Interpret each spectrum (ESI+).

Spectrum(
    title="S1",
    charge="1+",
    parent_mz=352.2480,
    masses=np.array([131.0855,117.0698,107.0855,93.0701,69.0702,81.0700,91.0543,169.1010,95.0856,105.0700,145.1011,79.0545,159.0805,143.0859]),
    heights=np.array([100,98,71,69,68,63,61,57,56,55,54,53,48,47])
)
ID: The ion is C20H34NO4+. Estimated probability 1.00. Observed at 222 s.
Annotated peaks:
  69.0702: C5H9+
  79.0545: C6H7+
  81.0700: C6H9+
  91.0543: C7H7+
  93.0701: C7H9+
  95.0856: C7H11+
  105.0700: C8H9+
  107.0855: C8H11+
  117.0698: C9H9+
  131.0855: C10H11+
  143.0859: C11H11+
  145.1011: C11H13+
  159.0805: C11H11O+ loss of C9H23NO3
  169.1010: C13H13+ loss of C7H21NO4

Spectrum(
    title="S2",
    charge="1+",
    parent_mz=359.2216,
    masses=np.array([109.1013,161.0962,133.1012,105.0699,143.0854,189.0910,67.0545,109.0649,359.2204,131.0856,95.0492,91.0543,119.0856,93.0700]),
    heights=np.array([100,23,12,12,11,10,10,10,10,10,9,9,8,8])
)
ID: The ion is C22H31O4+. Estimated probability 1.00. Observed at 213 s.
Annotated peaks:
  67.0545: C5H7+
  91.0543: C7H7+
  93.0700: C7H9+
  95.0492: C6H7O+
  105.0699: C8H9+
  109.0649: C7H9O+
  109.1013: C8H13+
  119.0856: C9H11+
  131.0856: C10H11+
  133.1012: C10H13+
  143.0854: C11H11+
  161.0962: C11H13O+ loss of C11H18O3
  189.0910: C12H13O2+ loss of C10H18O2
  359.2204: precursor

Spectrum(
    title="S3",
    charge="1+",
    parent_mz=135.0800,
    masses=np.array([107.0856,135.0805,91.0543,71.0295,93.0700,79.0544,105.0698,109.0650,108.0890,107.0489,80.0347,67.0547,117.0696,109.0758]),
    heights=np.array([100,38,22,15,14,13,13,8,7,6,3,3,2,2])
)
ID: The ion is C9H11O+. Class: Benzene and substituted derivatives. Estimated probability 1.00. Observed at 232 s.
Annotated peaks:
  79.0544: C6H7+ loss of C3H4O
  91.0543: C7H7+ loss of C2H4O
  93.0700: C7H9+ loss of C2H2O
  105.0698: C8H9+ loss of CH2O
  107.0489: C7H7O+ loss of C2H4
  107.0856: C8H11+ loss of CO
  109.0650: C7H9O+ loss of C2H2
  135.0805: precursor

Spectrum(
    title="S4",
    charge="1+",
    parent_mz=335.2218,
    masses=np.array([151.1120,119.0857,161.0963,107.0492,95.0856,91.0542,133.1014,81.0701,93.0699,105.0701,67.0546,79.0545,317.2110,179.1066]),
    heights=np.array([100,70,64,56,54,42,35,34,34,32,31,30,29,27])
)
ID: The ion is C20H31O4+. Estimated probability 1.00. Observed at 212 s.
Annotated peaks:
  67.0546: C5H7+
  79.0545: C6H7+
  81.0701: C6H9+
  91.0542: C7H7+
  93.0699: C7H9+
  95.0856: C7H11+
  105.0701: C8H9+
  107.0492: C7H7O+
  119.0857: C9H11+
  133.1014: C10H13+
  151.1120: C10H15O+ loss of C10H16O3
  161.0963: C11H13O+ loss of C9H18O3
  179.1066: C11H15O2+ loss of C9H16O2
  317.2110: C20H29O3+ loss of H2O

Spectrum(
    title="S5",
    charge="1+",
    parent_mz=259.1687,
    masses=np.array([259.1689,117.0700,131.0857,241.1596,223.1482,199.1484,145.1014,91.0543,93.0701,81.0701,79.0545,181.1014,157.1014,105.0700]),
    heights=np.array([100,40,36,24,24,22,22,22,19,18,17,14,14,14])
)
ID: The ion is C17H23O2+. Estimated probability 1.00. Observed at 207 s.
Annotated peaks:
  79.0545: C6H7+ loss of C11H16O2
  81.0701: C6H9+ loss of C11H14O2
  91.0543: C7H7+ loss of C10H16O2
  93.0701: C7H9+ loss of C10H14O2
  105.0700: C8H9+ loss of C9H14O2
  117.0700: C9H9+ loss of C8H14O2
  131.0857: C10H11+ loss of C7H12O2
  145.1014: C11H13+ loss of C6H10O2
  157.1014: C12H13+ loss of C5H10O2
  181.1014: C14H13+ loss of C3H10O2
  199.1484: C15H19+ loss of C2H4O2
  223.1482: C17H19+ loss of 2 H2O
  241.1596: C17H21O+ loss of H2O
  259.1689: precursor

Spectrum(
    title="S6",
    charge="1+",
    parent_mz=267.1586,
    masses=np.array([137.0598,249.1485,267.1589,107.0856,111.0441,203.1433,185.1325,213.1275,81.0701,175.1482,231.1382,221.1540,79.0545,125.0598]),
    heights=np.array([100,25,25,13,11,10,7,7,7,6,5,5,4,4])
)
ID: The ion is C15H23O4+. Estimated probability 1.00. Observed at 214 s.
Annotated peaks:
  79.0545: C6H7+ loss of C9H16O4
  81.0701: C6H9+ loss of C9H14O4
  107.0856: C8H11+ loss of C7H12O4
  111.0441: C6H7O2+ loss of C9H16O2
  125.0598: C7H9O2+ loss of C8H14O2
  137.0598: C8H9O2+ loss of C7H14O2
  175.1482: C13H19+ loss of C2H4O4
  185.1325: C14H17+ loss of CH6O4
  203.1433: C14H19O+ loss of CH2O2 + H2O
  213.1275: C15H17O+ loss of 3 H2O
  221.1540: C14H21O2+ loss of CH2O2
  231.1382: C15H19O2+ loss of 2 H2O
  249.1485: C15H21O3+ loss of H2O
  267.1589: precursor

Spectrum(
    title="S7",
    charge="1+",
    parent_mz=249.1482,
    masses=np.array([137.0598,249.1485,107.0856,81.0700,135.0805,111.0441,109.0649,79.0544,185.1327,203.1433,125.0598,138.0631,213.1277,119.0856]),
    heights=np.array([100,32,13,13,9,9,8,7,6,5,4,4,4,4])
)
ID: The ion is C15H21O3+. Estimated probability 1.00. Co-elutes with S6, which gives this ion as a fragment: possibly formed in the source. Observed at 213 s.
Annotated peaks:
  79.0544: C6H7+ loss of C9H14O3
  81.0700: C6H9+ loss of C9H12O3
  107.0856: C8H11+ loss of C7H10O3
  109.0649: C7H9O+ loss of C8H12O2
  111.0441: C6H7O2+ loss of C9H14O
  119.0856: C9H11+ loss of C6H10O3
  125.0598: C7H9O2+ loss of C8H12O
  135.0805: C9H11O+ loss of C6H10O2
  137.0598: C8H9O2+ loss of C7H12O
  185.1327: C14H17+ loss of CH2O2 + H2O
  203.1433: C14H19O+ loss of CH2O2
  213.1277: C15H17O+ loss of 2 H2O
  249.1485: precursor

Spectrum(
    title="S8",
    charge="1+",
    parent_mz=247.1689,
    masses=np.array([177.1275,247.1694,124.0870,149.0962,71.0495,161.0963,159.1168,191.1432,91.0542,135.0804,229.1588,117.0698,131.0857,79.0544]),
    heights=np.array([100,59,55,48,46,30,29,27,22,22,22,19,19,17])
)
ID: The ion is C16H23O2+. Estimated probability 1.00. Observed at 229 s.
Annotated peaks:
  71.0495: C4H7O+ loss of C12H16O
  79.0544: C6H7+ loss of C10H16O2
  91.0542: C7H7+ loss of C9H16O2
  117.0698: C9H9+ loss of C7H14O2
  131.0857: C10H11+ loss of C6H12O2
  135.0804: C9H11O+ loss of C7H12O
  149.0962: C10H13O+ loss of C6H10O
  159.1168: C12H15+ loss of C4H8O2
  161.0963: C11H13O+ loss of C5H10O
  177.1275: C12H17O+ loss of C4H6O
  191.1432: C13H19O+ loss of C3H4O
  229.1588: C16H21O+ loss of H2O
  247.1694: precursor

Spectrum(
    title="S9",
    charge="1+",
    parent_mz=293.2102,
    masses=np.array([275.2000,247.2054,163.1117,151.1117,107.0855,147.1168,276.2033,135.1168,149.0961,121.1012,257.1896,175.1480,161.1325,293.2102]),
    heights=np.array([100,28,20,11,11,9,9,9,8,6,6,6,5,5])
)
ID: The ion is C18H29O3+. Estimated probability 0.99. Observed at 202 s.
Annotated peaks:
  107.0855: C8H11+ loss of C10H18O3
  121.1012: C9H13+ loss of C9H16O3
  135.1168: C10H15+ loss of C8H14O3
  147.1168: C11H15+ loss of C7H14O3
  149.0961: C10H13O+ loss of C8H16O2
  151.1117: C10H15O+ loss of C8H14O2
  161.1325: C12H17+ loss of C6H12O3
  163.1117: C11H15O+ loss of C7H14O2
  175.1480: C13H19+ loss of C5H10O3
  247.2054: C17H27O+ loss of CH2O2
  257.1896: C18H25O+ loss of 2 H2O
  275.2000: C18H27O2+ loss of H2O
  293.2102: precursor

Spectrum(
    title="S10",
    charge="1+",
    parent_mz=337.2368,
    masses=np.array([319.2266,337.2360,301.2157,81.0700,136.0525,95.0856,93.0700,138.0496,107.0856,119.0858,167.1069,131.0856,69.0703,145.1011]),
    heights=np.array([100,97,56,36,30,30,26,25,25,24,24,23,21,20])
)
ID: The ion is C20H33O4+. Estimated probability 1.00. Observed at 225 s.
Annotated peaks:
  69.0703: C5H9+
  81.0700: C6H9+
  93.0700: C7H9+
  95.0856: C7H11+
  107.0856: C8H11+
  119.0858: C9H11+
  131.0856: C10H11+
  136.0525: C8H8O2+•
  145.1011: C11H13+ loss of C9H20O4
  167.1069: C10H15O2+ loss of C10H18O2
  301.2157: C20H29O2+ loss of 2 H2O
  319.2266: C20H31O3+ loss of H2O
  337.2360: precursor

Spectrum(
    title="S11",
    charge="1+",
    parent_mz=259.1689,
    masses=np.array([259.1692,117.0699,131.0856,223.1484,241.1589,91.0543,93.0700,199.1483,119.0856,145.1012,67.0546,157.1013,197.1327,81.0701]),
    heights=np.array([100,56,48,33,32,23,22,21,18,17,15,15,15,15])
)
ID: The ion is C17H23O2+. Estimated probability 1.00. Observed at 233 s.
Annotated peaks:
  67.0546: C5H7+ loss of C12H16O2
  81.0701: C6H9+ loss of C11H14O2
  91.0543: C7H7+ loss of C10H16O2
  93.0700: C7H9+ loss of C10H14O2
  117.0699: C9H9+ loss of C8H14O2
  119.0856: C9H11+ loss of C8H12O2
  131.0856: C10H11+ loss of C7H12O2
  145.1012: C11H13+ loss of C6H10O2
  157.1013: C12H13+ loss of C5H10O2
  197.1327: C15H17+ loss of C2H6O2
  199.1483: C15H19+ loss of C2H4O2
  223.1484: C17H19+ loss of 2 H2O
  241.1589: C17H21O+ loss of H2O
  259.1692: precursor

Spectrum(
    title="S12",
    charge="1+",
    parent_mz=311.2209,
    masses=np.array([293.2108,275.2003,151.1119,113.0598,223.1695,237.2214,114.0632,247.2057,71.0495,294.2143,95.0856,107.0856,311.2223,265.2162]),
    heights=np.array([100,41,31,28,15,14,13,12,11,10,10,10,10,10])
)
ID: The ion is C18H31O4+. Estimated probability 0.99. Observed at 211 s.
Annotated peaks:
  71.0495: C4H7O+
  95.0856: C7H11+
  107.0856: C8H11+
  113.0598: C6H9O2+ loss of C12H22O2
  151.1119: C10H15O+ loss of C8H16O3
  223.1695: C14H23O2+ loss of C4H8O2
  237.2214: C16H29O+ loss of C2H2O3
  247.2057: C17H27O+ loss of CH2O2 + H2O
  265.2162: C17H29O2+ loss of CH2O2
  275.2003: C18H27O2+ loss of 2 H2O
  293.2108: C18H29O3+ loss of H2O
  311.2223: precursor

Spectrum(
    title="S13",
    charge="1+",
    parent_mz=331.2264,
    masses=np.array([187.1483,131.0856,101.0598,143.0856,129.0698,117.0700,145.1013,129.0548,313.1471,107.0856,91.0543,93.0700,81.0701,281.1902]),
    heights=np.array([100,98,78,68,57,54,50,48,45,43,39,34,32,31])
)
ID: The ion is C21H31O3+. Estimated probability 1.00. Observed at 236 s.
Annotated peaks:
  81.0701: C6H9+
  91.0543: C7H7+
  93.0700: C7H9+
  101.0598: C5H9O2+
  107.0856: C8H11+
  117.0700: C9H9+
  129.0548: C6H9O3+
  129.0698: C10H9+
  131.0856: C10H11+
  143.0856: C11H11+ loss of C10H20O3
  145.1013: C11H13+ loss of C10H18O3
  187.1483: C14H19+ loss of C7H12O3
  281.1902: C20H25O+ loss of CH6O2

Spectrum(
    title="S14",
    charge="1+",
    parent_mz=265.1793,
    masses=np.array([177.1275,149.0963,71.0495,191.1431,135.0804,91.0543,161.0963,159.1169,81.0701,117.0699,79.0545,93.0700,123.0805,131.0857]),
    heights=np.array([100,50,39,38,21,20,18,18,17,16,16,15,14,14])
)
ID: The ion is C16H25O3+. Estimated probability 1.00. Observed at 229 s.
Annotated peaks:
  71.0495: C4H7O+ loss of C12H18O2
  79.0545: C6H7+ loss of C10H18O3
  81.0701: C6H9+ loss of C10H16O3
  91.0543: C7H7+ loss of C9H18O3
  93.0700: C7H9+ loss of C9H16O3
  117.0699: C9H9+ loss of C7H16O3
  123.0805: C8H11O+ loss of C8H14O2
  131.0857: C10H11+ loss of C6H14O3
  135.0804: C9H11O+ loss of C7H14O2
  149.0963: C10H13O+ loss of C6H12O2
  159.1169: C12H15+ loss of C4H10O3
  161.0963: C11H13O+ loss of C5H12O2
  177.1275: C12H17O+ loss of C4H8O2
  191.1431: C13H19O+ loss of C3H6O2

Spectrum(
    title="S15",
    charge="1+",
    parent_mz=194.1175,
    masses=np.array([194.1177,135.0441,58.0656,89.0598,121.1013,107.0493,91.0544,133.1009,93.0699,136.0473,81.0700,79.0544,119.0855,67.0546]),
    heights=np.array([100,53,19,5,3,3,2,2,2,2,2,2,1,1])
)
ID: The ion is C11H16NO2+. Estimated probability 1.00. Observed at 219 s.
Structure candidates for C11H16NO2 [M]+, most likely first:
  (4-carboxyphenyl)methyl-trimethylazanium, C[N+](C)(C)Cc1ccc(C(=O)O)cc1 (15%)
  none of these (85%)
Annotated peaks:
  58.0656: C3H8N+ loss of C8H8O2
  91.0544: C7H7+ loss of C4H9NO2
  107.0493: C7H7O+ loss of C4H9NO
  121.1013: C9H13+ loss of C2H3NO2
  133.1009: C10H13+ loss of CH3NO2
  135.0441: C8H7O2+ loss of C3H9N
  194.1177: precursor

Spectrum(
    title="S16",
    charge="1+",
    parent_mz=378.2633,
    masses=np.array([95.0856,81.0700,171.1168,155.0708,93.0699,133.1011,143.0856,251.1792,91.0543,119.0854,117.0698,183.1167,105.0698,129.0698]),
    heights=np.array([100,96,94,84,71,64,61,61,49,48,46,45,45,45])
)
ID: The ion is C22H36NO4+. Estimated probability 1.00. Observed at 201 s.
Annotated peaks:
  81.0700: C6H9+
  91.0543: C7H7+
  93.0699: C7H9+
  95.0856: C7H11+
  105.0698: C8H9+
  117.0698: C9H9+
  119.0854: C9H11+
  129.0698: C10H9+
  133.1011: C10H13+
  143.0856: C11H11+
  155.0708: C8H11O3+
  171.1168: C13H15+
  183.1167: C14H15+ loss of C8H21NO4
  251.1792: C19H23+ loss of C3H13NO4

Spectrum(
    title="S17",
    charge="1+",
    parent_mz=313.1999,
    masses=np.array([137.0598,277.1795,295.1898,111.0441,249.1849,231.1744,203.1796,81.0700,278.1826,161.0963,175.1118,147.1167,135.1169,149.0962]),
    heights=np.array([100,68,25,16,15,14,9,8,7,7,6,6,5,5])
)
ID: The ion is C17H29O5+. Estimated probability 0.99. Observed at 210 s.
Annotated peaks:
  81.0700: C6H9+
  111.0441: C6H7O2+
  135.1169: C10H15+ loss of C7H14O5
  137.0598: C8H9O2+ loss of C9H20O3
  147.1167: C11H15+ loss of C6H14O5
  149.0962: C10H13O+ loss of C7H16O4
  161.0963: C11H13O+ loss of C6H16O4
  203.1796: C15H23+ loss of C2H6O5
  231.1744: C16H23O+ loss of CH6O4
  249.1849: C16H25O2+ loss of CH2O2 + H2O
  277.1795: C17H25O3+ loss of 2 H2O
  295.1898: C17H27O4+ loss of H2O

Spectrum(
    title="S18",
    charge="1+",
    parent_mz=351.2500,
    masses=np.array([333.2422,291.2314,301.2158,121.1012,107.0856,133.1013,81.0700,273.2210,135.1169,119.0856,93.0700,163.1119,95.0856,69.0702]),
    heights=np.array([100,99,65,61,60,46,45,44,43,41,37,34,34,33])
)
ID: The ion is C21H35O4+. Estimated probability 1.00. Observed at 227 s.
Annotated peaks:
  69.0702: C5H9+
  81.0700: C6H9+
  93.0700: C7H9+
  95.0856: C7H11+
  107.0856: C8H11+
  119.0856: C9H11+
  121.1012: C9H13+
  133.1013: C10H13+
  135.1169: C10H15+
  163.1119: C11H15O+ loss of C10H20O3
  273.2210: C19H29O+ loss of C2H6O3
  291.2314: C19H31O2+ loss of C2H4O2
  301.2158: C20H29O2+ loss of CH6O2
  333.2422: C21H33O3+ loss of H2O

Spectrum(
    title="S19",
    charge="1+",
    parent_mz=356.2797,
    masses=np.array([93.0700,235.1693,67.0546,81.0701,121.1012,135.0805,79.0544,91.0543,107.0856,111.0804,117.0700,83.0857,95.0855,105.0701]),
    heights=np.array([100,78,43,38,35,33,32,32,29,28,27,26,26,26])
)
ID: Best ion formula, uncertain: C20H38NO4+. Estimated probability 0.81. Observed at 226 s.
Annotated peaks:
  67.0546: C5H7+
  79.0544: C6H7+
  81.0701: C6H9+
  83.0857: C6H11+
  91.0543: C7H7+
  93.0700: C7H9+
  95.0855: C7H11+
  105.0701: C8H9+
  107.0856: C8H11+
  111.0804: C7H11O+
  117.0700: C9H9+
  121.1012: C9H13+
  135.0805: C9H11O+

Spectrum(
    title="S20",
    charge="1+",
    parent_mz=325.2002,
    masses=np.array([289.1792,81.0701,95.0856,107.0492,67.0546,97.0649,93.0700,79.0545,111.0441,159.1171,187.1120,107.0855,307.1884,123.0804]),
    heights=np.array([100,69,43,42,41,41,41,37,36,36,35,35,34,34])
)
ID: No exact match. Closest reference: FA 18:2;O3 ([M+H-H2O]+ 311.2217), shifted by +13.9793 (+O -H2). Ion formula C18H29O5+. The scaffold is a hypothesis. Observed at 205 s.
Annotated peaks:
  67.0546: C5H7+
  79.0545: C6H7+
  81.0701: C6H9+
  93.0700: C7H9+
  95.0856: C7H11+
  97.0649: C6H9O+
  107.0492: C7H7O+
  107.0855: C8H11+
  111.0441: C6H7O2+
  123.0804: C8H11O+
  159.1171: C12H15+ loss of C6H14O5
  289.1792: C18H25O3+ loss of 2 H2O

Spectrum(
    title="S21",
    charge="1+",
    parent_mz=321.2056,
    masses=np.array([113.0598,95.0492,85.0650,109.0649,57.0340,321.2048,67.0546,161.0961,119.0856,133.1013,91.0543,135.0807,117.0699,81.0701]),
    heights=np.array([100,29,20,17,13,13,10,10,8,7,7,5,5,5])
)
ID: C19H29O4+; most likely C19H28O4 as [M+H]+. No structure assigned. Estimated probability 0.82. Observed at 236 s.
Annotated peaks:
  57.0340: C3H5O+
  67.0546: C5H7+
  81.0701: C6H9+
  85.0650: C5H9O+
  91.0543: C7H7+
  95.0492: C6H7O+
  109.0649: C7H9O+
  113.0598: C6H9O2+
  117.0699: C9H9+
  119.0856: C9H11+
  133.1013: C10H13+ loss of C9H16O4
  135.0807: C9H11O+ loss of C10H18O3
  161.0961: C11H13O+ loss of C8H16O3
  321.2048: precursor

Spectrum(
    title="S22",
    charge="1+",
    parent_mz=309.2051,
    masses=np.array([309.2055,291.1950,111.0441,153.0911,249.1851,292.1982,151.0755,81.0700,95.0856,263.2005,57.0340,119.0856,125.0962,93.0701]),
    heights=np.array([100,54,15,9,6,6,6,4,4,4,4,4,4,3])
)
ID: The ion is C18H29O4+. Estimated probability 0.99. Observed at 222 s.
Annotated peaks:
  57.0340: C3H5O+
  81.0700: C6H9+
  93.0701: C7H9+
  95.0856: C7H11+
  111.0441: C6H7O2+ loss of C12H22O2
  119.0856: C9H11+ loss of C9H18O4
  125.0962: C8H13O+ loss of C10H16O3
  151.0755: C9H11O2+ loss of C9H18O2
  153.0911: C9H13O2+ loss of C9H16O2
  249.1851: C16H25O2+ loss of C2H4O2
  263.2005: C17H27O2+ loss of CH2O2
  291.1950: C18H27O3+ loss of H2O
  309.2055: precursor

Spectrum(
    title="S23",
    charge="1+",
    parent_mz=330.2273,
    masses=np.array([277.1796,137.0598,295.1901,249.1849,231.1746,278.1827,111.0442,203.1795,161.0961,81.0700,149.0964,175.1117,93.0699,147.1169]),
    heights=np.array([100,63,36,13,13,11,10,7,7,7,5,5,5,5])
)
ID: C17H32NO5+; most likely C17H28O5 as [M+NH4]+. No structure assigned. Estimated probability 0.96. Observed at 210 s.
Structure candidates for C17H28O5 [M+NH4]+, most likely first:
  11-(2-hydroxy-3,4-dimethyl-5-oxofuran-2-yl)undecanoic acid, CC1=C(C)C(O)(CCCCCCCCCCC(=O)O)OC1=O (41%)
  O=C(O)CCCCCCCCCCCCC1=CC(=O)OC1O (in silico) (3%)
  none of these (56%)
Annotated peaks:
  81.0700: C6H9+
  93.0699: C7H9+
  111.0442: C6H7O2+
  137.0598: C8H9O2+ loss of C9H23NO3
  147.1169: C11H15+ loss of C6H17NO5
  149.0964: C10H13O+ loss of C7H19NO4
  161.0961: C11H13O+ loss of C6H19NO4
  175.1117: C12H15O+ loss of C5H17NO4
  203.1795: C15H23+ loss of C2H9NO5
  231.1746: C16H23O+ loss of CH9NO4
  249.1849: C16H25O2+ loss of CH7NO3
  277.1796: C17H25O3+ loss of 2 H2O + NH3
  295.1901: C17H27O4+ loss of H2O + NH3

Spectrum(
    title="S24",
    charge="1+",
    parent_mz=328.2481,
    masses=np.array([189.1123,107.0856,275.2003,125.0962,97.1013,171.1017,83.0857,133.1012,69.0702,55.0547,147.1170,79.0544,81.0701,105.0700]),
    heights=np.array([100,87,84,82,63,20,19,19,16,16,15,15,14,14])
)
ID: The ion is C18H34NO4+. Estimated probability 1.00. Observed at 212 s.
Annotated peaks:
  55.0547: C4H7+
  69.0702: C5H9+
  79.0544: C6H7+
  81.0701: C6H9+
  83.0857: C6H11+
  97.1013: C7H13+
  105.0700: C8H9+
  107.0856: C8H11+
  125.0962: C8H13O+
  133.1012: C10H13+ loss of C8H21NO4
  147.1170: C11H15+ loss of C7H19NO4
  171.1017: C9H15O3+ loss of C9H19NO
  189.1123: C9H17O4+ loss of C9H17N
  275.2003: C18H27O2+ loss of 2 H2O + NH3

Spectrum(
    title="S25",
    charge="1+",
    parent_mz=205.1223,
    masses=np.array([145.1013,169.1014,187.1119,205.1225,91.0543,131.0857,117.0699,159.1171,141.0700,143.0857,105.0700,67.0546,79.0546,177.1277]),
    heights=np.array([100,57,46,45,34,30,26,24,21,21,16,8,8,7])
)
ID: The ion is C13H17O2+. Estimated probability 0.99. Observed at 235 s.
Annotated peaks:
  67.0546: C5H7+ loss of C8H10O2
  79.0546: C6H7+ loss of C7H10O2
  91.0543: C7H7+ loss of C6H10O2
  105.0700: C8H9+ loss of C5H8O2
  117.0699: C9H9+ loss of C4H8O2
  131.0857: C10H11+ loss of C3H6O2
  141.0700: C11H9+ loss of C2H8O2
  143.0857: C11H11+ loss of C2H6O2
  145.1013: C11H13+ loss of C2H4O2
  159.1171: C12H15+ loss of CH2O2
  169.1014: C13H13+ loss of 2 H2O
  177.1277: C12H17O+ loss of CO
  187.1119: C13H15O+ loss of H2O
  205.1225: precursor

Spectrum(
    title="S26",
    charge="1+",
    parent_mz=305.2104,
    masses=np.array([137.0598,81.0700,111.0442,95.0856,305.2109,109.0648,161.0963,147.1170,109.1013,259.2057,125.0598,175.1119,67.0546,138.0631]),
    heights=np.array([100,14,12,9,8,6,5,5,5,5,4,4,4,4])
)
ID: The ion is C19H29O3+. Estimated probability 0.98. Observed at 235 s.
Annotated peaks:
  67.0546: C5H7+
  81.0700: C6H9+
  95.0856: C7H11+
  109.0648: C7H9O+ loss of C12H20O2
  109.1013: C8H13+ loss of C11H16O3
  111.0442: C6H7O2+ loss of C13H22O
  125.0598: C7H9O2+ loss of C12H20O
  137.0598: C8H9O2+ loss of C11H20O
  147.1170: C11H15+ loss of C8H14O3
  161.0963: C11H13O+ loss of C8H16O2
  175.1119: C12H15O+ loss of C7H14O2
  259.2057: C18H27O+ loss of CH2O2
  305.2109: precursor

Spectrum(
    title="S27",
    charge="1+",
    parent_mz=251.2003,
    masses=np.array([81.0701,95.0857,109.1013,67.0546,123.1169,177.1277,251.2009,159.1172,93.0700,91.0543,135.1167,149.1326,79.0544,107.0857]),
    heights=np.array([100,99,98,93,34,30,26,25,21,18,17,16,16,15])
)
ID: The ion is C16H27O2+. Class: Fatty Acyls. Estimated probability 1.00. Observed at 235 s.
Annotated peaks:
  67.0546: C5H7+ loss of C11H20O2
  79.0544: C6H7+ loss of C10H20O2
  81.0701: C6H9+ loss of C10H18O2
  91.0543: C7H7+ loss of C9H20O2
  93.0700: C7H9+ loss of C9H18O2
  95.0857: C7H11+ loss of C9H16O2
  107.0857: C8H11+ loss of C8H16O2
  109.1013: C8H13+ loss of C8H14O2
  123.1169: C9H15+ loss of C7H12O2
  135.1167: C10H15+ loss of C6H12O2
  149.1326: C11H17+ loss of C5H10O2
  177.1277: C12H17O+ loss of C4H10O
  251.2009: precursor

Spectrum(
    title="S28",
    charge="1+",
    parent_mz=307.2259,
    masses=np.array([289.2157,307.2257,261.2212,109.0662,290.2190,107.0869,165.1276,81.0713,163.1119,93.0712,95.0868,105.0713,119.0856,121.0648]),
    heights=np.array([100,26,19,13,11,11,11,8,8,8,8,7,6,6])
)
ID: The ion is C19H31O3+. Estimated probability 1.00. Observed at 210 s.
Annotated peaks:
  119.0856: C9H11+ loss of C10H20O3
  121.0648: C8H9O+ loss of C11H22O2
  163.1119: C11H15O+ loss of C8H16O2
  165.1276: C11H17O+ loss of C8H14O2
  261.2212: C18H29O+ loss of CH2O2
  289.2157: C19H29O2+ loss of H2O
  307.2257: precursor

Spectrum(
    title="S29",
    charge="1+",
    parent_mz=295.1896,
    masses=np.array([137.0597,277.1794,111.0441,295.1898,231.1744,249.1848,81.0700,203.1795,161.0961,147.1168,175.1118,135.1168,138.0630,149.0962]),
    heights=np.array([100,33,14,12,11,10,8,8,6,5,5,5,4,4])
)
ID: The ion is C17H27O4+. Estimated probability 0.99. May be an in-source fragment of S23. Observed at 209 s.
Annotated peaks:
  81.0700: C6H9+
  111.0441: C6H7O2+ loss of C11H20O2
  135.1168: C10H15+ loss of C7H12O4
  137.0597: C8H9O2+ loss of C9H18O2
  147.1168: C11H15+ loss of C6H12O4
  161.0961: C11H13O+ loss of C6H14O3
  175.1118: C12H15O+ loss of C5H12O3
  203.1795: C15H23+ loss of C2H4O4
  231.1744: C16H23O+ loss of CH2O2 + H2O
  249.1848: C16H25O2+ loss of CH2O2
  277.1794: C17H25O3+ loss of H2O
  295.1898: precursor

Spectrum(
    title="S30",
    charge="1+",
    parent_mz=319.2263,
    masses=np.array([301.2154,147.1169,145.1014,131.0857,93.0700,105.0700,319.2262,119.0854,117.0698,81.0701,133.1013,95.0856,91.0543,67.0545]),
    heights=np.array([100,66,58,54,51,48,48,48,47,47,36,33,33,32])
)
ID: The ion is C20H31O3+. Estimated probability 1.00. Observed at 216 s.
Annotated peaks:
  67.0545: C5H7+
  81.0701: C6H9+
  91.0543: C7H7+
  93.0700: C7H9+
  95.0856: C7H11+
  105.0700: C8H9+
  117.0698: C9H9+
  119.0854: C9H11+
  131.0857: C10H11+ loss of C10H20O3
  133.1013: C10H13+ loss of C10H18O3
  145.1014: C11H13+ loss of C9H18O3
  147.1169: C11H15+ loss of C9H16O3
  301.2154: C20H29O2+ loss of H2O
  319.2262: precursor

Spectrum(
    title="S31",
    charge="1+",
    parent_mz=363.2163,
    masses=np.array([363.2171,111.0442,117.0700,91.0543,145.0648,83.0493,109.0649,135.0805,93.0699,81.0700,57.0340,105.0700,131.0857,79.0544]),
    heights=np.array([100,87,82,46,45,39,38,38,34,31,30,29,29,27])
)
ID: The ion is C21H31O5+. Estimated probability 1.00. Observed at 234 s.
Annotated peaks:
  57.0340: C3H5O+
  79.0544: C6H7+
  81.0700: C6H9+
  83.0493: C5H7O+
  91.0543: C7H7+
  93.0699: C7H9+
  105.0700: C8H9+
  109.0649: C7H9O+
  111.0442: C6H7O2+
  117.0700: C9H9+
  131.0857: C10H11+
  135.0805: C9H11O+
  145.0648: C10H9O+
  363.2171: precursor

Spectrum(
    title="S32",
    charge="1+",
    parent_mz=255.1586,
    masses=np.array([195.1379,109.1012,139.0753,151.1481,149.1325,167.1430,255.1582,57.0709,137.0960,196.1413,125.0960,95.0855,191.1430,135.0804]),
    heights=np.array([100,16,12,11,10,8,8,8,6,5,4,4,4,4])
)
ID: The ion is C14H23O4+. Estimated probability 0.99. Observed at 202 s.
Annotated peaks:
  95.0855: C7H11+ loss of C7H12O4
  109.1012: C8H13+ loss of C6H10O4
  125.0960: C8H13O+ loss of C6H10O3
  137.0960: C9H13O+ loss of C5H10O3
  139.0753: C8H11O2+ loss of C6H12O2
  149.1325: C11H17+ loss of C3H6O4
  151.1481: C11H19+ loss of C3H4O4
  167.1430: C11H19O+ loss of C3H4O3
  191.1430: C13H19O+ loss of CH2O2 + H2O
  195.1379: C12H19O2+ loss of C2H4O2
  255.1582: precursor

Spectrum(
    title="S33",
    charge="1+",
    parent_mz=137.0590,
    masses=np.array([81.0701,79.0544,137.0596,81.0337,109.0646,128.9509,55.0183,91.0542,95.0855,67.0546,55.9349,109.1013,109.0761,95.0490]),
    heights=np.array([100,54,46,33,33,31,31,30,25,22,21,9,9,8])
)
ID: The ion is C8H9O2+. Estimated probability 1.00. Observed at 210 s.
Annotated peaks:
  55.0183: C3H3O+ loss of C5H6O
  67.0546: C5H7+ loss of C3H2O2
  79.0544: C6H7+ loss of C2H2O2
  81.0337: C5H5O+ loss of C3H4O
  81.0701: C6H9+ loss of C2O2
  91.0542: C7H7+ loss of CH2O2
  95.0490: C6H7O+ loss of C2H2O
  109.0646: C7H9O+ loss of CO
  137.0596: precursor

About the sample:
Source given for the study: environmental samples
MS platform: Q Exactive
Preparation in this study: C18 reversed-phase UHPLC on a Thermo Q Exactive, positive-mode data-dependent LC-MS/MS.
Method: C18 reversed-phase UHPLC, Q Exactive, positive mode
Study: EMP 500 Metabolomics
